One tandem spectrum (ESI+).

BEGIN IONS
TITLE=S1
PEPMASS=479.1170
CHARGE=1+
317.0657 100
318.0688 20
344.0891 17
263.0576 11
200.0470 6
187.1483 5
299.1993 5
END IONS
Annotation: Main product ions: 317.0657 C16H13O7+, 263.0576 C13H11O6+, 187.1483 C14H19+. Ion formula C22H23O12+; adduct and structure open. Class: Flavonoids. Estimated probability 0.99. It comes off at 3.1 min.

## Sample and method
Organism or sample type: Capsicum annuum
Acquired on: maXis
Sample: method: maXis QTOF, C18, positive mode; material: dry fruit
Title: 3D Nightshade MaXis
Repository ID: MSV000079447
